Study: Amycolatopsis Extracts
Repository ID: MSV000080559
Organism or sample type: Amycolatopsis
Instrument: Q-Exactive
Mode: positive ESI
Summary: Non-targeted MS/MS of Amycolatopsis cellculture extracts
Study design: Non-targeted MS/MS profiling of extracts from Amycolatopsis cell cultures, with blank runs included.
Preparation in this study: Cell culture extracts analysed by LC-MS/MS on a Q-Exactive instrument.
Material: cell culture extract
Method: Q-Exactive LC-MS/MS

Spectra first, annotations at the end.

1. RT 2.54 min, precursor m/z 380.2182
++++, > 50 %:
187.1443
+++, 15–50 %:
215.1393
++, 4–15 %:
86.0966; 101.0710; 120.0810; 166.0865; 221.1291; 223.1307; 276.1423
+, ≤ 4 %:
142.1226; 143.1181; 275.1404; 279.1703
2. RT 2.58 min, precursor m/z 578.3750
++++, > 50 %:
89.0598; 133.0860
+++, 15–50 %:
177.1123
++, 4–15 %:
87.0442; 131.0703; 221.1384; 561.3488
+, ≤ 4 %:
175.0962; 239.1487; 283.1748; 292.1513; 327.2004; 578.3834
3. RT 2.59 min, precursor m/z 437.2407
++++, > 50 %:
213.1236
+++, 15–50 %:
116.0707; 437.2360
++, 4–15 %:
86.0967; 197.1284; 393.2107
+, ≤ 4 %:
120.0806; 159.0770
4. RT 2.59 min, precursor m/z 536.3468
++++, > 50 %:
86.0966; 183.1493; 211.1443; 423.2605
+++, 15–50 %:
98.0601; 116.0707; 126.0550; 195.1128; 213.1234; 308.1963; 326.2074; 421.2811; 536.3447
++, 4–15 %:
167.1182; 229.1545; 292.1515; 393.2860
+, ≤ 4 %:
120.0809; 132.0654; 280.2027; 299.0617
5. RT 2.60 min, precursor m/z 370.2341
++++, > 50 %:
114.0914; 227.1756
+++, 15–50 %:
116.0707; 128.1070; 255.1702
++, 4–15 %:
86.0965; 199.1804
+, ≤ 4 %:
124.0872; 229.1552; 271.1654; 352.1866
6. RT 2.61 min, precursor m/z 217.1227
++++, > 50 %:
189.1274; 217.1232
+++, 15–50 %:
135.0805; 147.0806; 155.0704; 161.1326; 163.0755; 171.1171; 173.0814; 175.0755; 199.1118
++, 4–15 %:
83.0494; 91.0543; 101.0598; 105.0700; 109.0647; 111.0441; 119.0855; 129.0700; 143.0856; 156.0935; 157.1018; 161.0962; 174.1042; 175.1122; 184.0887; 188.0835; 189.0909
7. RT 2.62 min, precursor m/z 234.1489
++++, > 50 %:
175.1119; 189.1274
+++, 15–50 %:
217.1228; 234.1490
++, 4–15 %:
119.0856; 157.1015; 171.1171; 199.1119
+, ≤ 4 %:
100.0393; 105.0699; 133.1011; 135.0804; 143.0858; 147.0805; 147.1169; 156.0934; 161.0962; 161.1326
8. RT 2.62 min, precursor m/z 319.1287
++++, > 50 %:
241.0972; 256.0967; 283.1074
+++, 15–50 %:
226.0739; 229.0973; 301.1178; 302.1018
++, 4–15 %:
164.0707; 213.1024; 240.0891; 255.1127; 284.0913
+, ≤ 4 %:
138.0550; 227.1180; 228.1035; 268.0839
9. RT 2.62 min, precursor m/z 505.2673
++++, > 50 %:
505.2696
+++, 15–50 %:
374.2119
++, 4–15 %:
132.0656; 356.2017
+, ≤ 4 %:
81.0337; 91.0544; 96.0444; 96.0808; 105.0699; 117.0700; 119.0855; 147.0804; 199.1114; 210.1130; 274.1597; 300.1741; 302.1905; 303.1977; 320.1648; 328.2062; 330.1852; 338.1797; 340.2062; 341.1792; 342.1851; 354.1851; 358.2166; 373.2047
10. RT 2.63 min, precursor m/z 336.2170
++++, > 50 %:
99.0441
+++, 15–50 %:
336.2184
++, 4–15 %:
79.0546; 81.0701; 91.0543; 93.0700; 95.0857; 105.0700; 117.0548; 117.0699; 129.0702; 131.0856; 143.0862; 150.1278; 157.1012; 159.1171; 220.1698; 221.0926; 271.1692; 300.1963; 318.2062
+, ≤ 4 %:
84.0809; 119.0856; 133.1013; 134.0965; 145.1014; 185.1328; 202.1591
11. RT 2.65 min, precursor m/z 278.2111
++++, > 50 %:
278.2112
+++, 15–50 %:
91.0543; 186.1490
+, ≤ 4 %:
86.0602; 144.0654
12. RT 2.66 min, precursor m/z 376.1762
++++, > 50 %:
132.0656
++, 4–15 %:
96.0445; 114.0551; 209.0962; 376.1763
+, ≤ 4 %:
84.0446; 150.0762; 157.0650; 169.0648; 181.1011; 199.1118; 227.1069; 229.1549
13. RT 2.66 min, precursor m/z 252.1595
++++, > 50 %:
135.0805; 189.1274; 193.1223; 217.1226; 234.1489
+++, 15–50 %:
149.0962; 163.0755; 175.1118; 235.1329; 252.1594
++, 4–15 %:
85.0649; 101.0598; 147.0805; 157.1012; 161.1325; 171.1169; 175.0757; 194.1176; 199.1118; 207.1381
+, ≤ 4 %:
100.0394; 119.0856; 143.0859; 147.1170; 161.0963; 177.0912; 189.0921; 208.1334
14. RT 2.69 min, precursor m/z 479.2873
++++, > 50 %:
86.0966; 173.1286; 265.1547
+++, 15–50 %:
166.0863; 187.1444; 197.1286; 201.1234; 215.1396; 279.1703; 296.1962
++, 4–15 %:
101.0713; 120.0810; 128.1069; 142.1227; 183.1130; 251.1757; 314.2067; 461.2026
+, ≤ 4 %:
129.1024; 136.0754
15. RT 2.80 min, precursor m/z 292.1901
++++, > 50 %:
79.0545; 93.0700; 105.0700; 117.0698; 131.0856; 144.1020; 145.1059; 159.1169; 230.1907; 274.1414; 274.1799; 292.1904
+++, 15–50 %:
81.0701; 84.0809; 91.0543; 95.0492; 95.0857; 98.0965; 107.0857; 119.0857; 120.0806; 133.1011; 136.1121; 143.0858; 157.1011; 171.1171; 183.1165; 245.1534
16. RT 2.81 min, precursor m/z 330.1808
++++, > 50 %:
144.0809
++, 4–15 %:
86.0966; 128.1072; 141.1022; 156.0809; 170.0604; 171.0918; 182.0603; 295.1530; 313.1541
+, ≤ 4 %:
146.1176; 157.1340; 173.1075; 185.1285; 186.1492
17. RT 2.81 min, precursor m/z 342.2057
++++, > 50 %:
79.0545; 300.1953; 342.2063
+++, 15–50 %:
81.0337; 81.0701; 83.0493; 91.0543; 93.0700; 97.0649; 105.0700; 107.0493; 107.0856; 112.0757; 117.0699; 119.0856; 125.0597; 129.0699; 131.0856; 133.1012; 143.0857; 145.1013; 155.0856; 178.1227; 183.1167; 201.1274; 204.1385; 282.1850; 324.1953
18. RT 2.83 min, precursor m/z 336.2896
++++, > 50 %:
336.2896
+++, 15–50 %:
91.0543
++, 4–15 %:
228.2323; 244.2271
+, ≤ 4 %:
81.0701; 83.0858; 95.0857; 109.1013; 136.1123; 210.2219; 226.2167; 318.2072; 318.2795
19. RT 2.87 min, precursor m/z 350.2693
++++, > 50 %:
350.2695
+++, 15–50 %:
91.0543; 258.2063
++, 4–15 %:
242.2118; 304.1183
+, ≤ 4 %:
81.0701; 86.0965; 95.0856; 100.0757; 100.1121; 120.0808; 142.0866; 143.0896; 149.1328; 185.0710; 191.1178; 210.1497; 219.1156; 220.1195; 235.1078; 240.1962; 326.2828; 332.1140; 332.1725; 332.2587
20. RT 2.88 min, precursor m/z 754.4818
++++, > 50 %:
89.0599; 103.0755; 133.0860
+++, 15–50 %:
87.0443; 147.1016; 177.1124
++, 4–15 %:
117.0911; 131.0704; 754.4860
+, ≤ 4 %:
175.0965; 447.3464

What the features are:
1 (380.2182): Likely formula C19H29N3O5 ([M+H]+, ion C19H30N3O5+).
Chance of each structure for C19H29N3O5 [M+H]+: Thr-Ile-Phe, CCC(C)C(NC(=O)C(N)C(C)O)C(=O)NC(Cc1ccccc1)C(=O)O 44%; Thr-Leu-Phe, CC(C)CC(NC(=O)C(N)C(C)O)C(=O)NC(Cc1ccccc1)C(=O)O 7%; something else 49%
2 (578.3750): Likely formula C25H52O13 ([M+NH4]+, ion C25H56NO13+).
Chance of each structure for C25H52O13 [M+NH4]+: COCCOCCOCCOCCOCCOCCOCCOCCOCCOCCOCCOCCO 30%; CC(O)COCCOCCOCCOCCOCCOCCOCCOCCOCCOCCOCCO 13%; OCCCOCCOCCOCCOCCOCCOCCOCCOCCOCCOCCOCCO (in silico) 4%; something else 53%
3 (437.2407): Fragment formulas: 213.1236 C10H17N2O3+, 116.0707 C5H10NO2+. Likely formula C21H32N4O6 ([M+H]+, ion C21H33N4O6+). Likely class: Polypeptides.
Chance of each structure for C21H32N4O6 [M+H]+: CCC(C)C(NC(=O)C1CCC(=O)N1)C(=O)N1CCCC1C(=O)N1CCCC1C(=O)O (in silico) 7%; CC(C)CC(NC(=O)C1CCC(=O)N1)C(=O)N1CCCC1C(=O)N1CCCC1C(=O)O (in silico) 4%; something else 89%
4 (536.3468): Main product ions: 423.2605 C21H35N4O5+, 211.1443 C11H19N2O2+, 183.1493 C10H19N2O+, 86.0966 C5H12N+. Likely formula C27H45N5O6 ([M+H]+, ion C27H46N5O6+). Likely class: Polypeptides.
5 (370.2341): Likely formula C18H31N3O5 ([M+H]+, ion C18H32N3O5+).
6 (217.1227): The ion is C14H17O2+. May be an in-source fragment of 7.
7 (234.1489): Assigned ions: 217.1228 C14H17O2+, 199.1119 C14H15O+, 189.1274 C13H17O+, 175.1119 C12H15O+, 171.1171 C13H15+, 157.1015 C12H13+. The ion is C14H20NO2+. May be an in-source fragment of 13.
8 (319.1287): Likely formula C16H18N2O5 ([M+H]+, ion C16H19N2O5+).
Chance of each structure for C16H18N2O5 [M+H]+: C=CC1=C(C)C(=O)NC1(O)C=C1NC(=O)C(CCC(=O)O)=C1C 19%; C=CC1=C(C)C(=O)NC1=CC1(O)NC(=O)C(CCC(=O)O)=C1C 8%; C=CC1=C(C)C(O)(C=C2NC(=O)C(CCC(=O)O)=C2C)NC1=O 6%; something else 67%
9 (505.2673): No annotation.
10 (336.2170): The ion is C19H30NO4+.
11 (278.2111): Likely formula C17H27NO2 ([M+H]+, ion C17H28NO2+).
Chance of each structure for C17H27NO2 [M+H]+: 1-(3,5-dimethylpiperidin-1-yl)-3-phenylmethoxypropan-2-ol, CC1CC(C)CN(CC(O)COCc2ccccc2)C1 11%; something else 89%
12 (376.1762): Main product ions: 209.0962 C15H13O+, 132.0656 C5H10NO3+, 114.0551 C5H8NO2+, 96.0445 C5H6NO+. Tentative composition C20H26NO6+.
13 (252.1595): Fragments: 235.1329 C14H19O3+, 234.1489 C14H20NO2+, 217.1226 C14H17O2+, 193.1223 C12H17O2+, 189.1274 C13H17O+, 135.0805 C9H11O+. The ion is C14H22NO3+.
14 (479.2873): Fragment formulas: 173.1286 C8H17N2O2+, 86.0966 C5H12N+. Likely formula C24H38N4O6 ([M+H]+, ion C24H39N4O6+). Likely class: Polypeptides.
15 (292.1901): Fragment formulas: 159.1169 C12H15+, 144.1020 C7H14NO2+, 131.0856 C10H11+. The ion is C17H26NO3+.
16 (330.1808): Main product ions: 313.1541 C18H21N2O3+, 171.0918 C11H11N2+, 156.0809 C11H10N+, 144.0809 C10H10N+, 141.1022 C7H13N2O+, 86.0966 C5H12N+. Likely formula C18H23N3O3 ([M+H]+, ion C18H24N3O3+).
Chance of each structure for C18H23N3O3 [M+H]+: CC(C)CC(NC(=O)C1Cc2c([nH]c3ccccc23)CN1)C(=O)O (in silico) 10%; CCC(C)C(NC(=O)C1Cc2c([nH]c3ccccc23)CN1)C(=O)O (in silico) 3%; something else 87%
17 (342.2057): Tentative composition C21H28NO3+.
18 (336.2896): Fragments: 244.2271 C14H30NO2+, 228.2323 C14H30NO+, 226.2167 C14H28NO+, 210.2219 C14H28N+, 95.0857 C7H11+, 91.0543 C7H7+. Likely formula C21H38NO2 ([M]+, ion C21H38NO2+).
Chance of each structure for C21H38NO2 [M]+: C[N+](C)(CCCCCCCCCCC(O)CO)Cc1ccccc1 (in silico) 18%; something else 82%
19 (350.2693): The ion is C21H36NO3+.
20 (754.4818): Peaks explained: 177.1124 C8H17O4+, 147.1016 C7H15O3+, 133.0860 C6H13O3+, 103.0755 C5H11O2+, 89.0599 C4H9O2+, 87.0443 C4H7O2+. Likely formula C33H68O17 ([M+NH4]+, ion C33H72NO17+).
Chance of each structure for C33H68O17 [M+NH4]+: COCCOCCOCCOCCOCCOCCOCCOCCOCCOCCOCCOCCOCCOCCOCCOCCO 48%; something else 52%
